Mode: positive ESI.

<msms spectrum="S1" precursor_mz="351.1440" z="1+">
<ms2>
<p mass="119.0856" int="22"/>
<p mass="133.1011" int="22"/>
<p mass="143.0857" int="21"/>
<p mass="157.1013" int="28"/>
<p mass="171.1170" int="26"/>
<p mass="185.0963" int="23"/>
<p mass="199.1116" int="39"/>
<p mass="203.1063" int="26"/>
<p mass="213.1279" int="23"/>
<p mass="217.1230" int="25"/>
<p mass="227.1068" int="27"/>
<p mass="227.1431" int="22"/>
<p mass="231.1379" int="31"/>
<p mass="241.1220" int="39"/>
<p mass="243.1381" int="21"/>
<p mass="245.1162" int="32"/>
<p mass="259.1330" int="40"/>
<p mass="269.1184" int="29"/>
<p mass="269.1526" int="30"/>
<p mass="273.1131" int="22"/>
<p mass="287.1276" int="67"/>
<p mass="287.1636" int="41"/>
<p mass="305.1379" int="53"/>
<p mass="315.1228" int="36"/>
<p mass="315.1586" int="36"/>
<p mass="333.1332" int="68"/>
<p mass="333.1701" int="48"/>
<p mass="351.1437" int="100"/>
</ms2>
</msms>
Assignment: Ion formula C18H23O7+; adduct and structure open. Elutes at 333 s.
Fragment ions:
  119.0856 C9H11+
  133.1011 C10H13+
  143.0857 C11H11+
  171.1170 C13H15+
  185.0963 C13H13O+
  199.1116 C14H15O+
  203.1063 C13H15O2+
  213.1279 C15H17O+
  217.1230 C14H17O2+
  227.1068 C15H15O2+
  227.1431 C16H19O+
  231.1379 C15H19O2+
  241.1220 C16H17O2+
  243.1381 C16H19O2+
  259.1330 C16H19O3+ (C2H4O4 lost)
  269.1184 C17H17O3+ (CH6O4 lost)
  273.1131 C16H17O4+ (C2H6O3 lost)
  287.1276 C17H19O4+ (CH2O2 + H2O lost)
  305.1379 C17H21O5+ (CH2O2 lost)
  315.1228 C18H19O5+ (2 H2O lost)
  333.1332 C18H21O6+ (H2O lost)
  351.1437 C18H23O7+ precursor

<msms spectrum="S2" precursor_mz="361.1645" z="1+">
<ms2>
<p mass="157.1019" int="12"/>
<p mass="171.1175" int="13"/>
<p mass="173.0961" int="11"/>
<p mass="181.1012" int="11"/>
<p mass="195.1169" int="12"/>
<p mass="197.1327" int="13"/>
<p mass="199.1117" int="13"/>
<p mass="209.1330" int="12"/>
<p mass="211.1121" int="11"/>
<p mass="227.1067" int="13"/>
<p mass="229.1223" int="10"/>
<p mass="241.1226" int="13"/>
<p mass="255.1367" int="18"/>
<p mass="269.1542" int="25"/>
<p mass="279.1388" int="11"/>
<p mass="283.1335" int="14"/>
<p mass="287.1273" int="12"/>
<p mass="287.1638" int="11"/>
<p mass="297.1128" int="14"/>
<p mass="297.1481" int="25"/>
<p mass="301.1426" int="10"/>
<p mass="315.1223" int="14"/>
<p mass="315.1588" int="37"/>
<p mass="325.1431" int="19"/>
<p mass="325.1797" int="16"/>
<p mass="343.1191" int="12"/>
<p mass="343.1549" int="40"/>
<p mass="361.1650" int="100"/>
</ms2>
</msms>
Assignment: Ion formula C20H25O6+; adduct and structure open. Elutes at 332 s.
Fragment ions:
  171.1175 C13H15+
  173.0961 C12H13O+
  181.1012 C14H13+
  195.1169 C15H15+
  197.1327 C15H17+
  199.1117 C14H15O+
  209.1330 C16H17+
  211.1121 C15H15O+
  227.1067 C15H15O2+
  229.1223 C15H17O2+
  241.1226 C16H17O2+
  269.1542 C18H21O2+ (C2H4O4 lost)
  279.1388 C19H19O2+ (CH6O4 lost)
  283.1335 C18H19O3+ (C2H6O3 lost)
  287.1273 C17H19O4+ (C3H6O2 lost)
  287.1638 C18H23O3+ (C2H2O3 lost)
  297.1128 C18H17O4+ (C2H8O2 lost)
  297.1481 C19H21O3+ (CH2O2 + H2O lost)
  301.1426 C18H21O4+ (C2H4O2 lost)
  315.1223 C18H19O5+ (C2H6O lost)
  315.1588 C19H23O4+ (CH2O2 lost)
  325.1431 C20H21O4+ (2 H2O lost)
  343.1549 C20H23O5+ (H2O lost)
  361.1650 C20H25O6+ precursor

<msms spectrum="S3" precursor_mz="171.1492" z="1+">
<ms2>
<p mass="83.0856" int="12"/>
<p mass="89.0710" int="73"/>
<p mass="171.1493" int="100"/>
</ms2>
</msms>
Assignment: Likely formula C9H18N2O ([M+H]+, ion C9H19N2O+). Elutes at 333 s.
Chance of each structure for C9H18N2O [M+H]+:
  0.08 2-amino-N-cyclohexylpropanamide, CC(N)C(=O)NC1CCCCC1
  0.04 2-(methylamino)-N-(1-methylcyclopentyl)acetamide, CNCC(=O)NC1(C)CCCC1
  0.04 1-Cyclohexyl-3-ethylurea, CCNC(=O)NC1CCCCC1
  0.84 not listed
Fragment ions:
  83.0856 C6H11+ (C3H8N2O lost)
  89.0710 C3H9N2O+ (C6H10 lost)
  171.1493 C9H19N2O+ precursor

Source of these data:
Source given for the study: environmental samples
Instrument: Q Exactive
Method: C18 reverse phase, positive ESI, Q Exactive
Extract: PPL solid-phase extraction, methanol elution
Material: seawater dissolved organic matter
Data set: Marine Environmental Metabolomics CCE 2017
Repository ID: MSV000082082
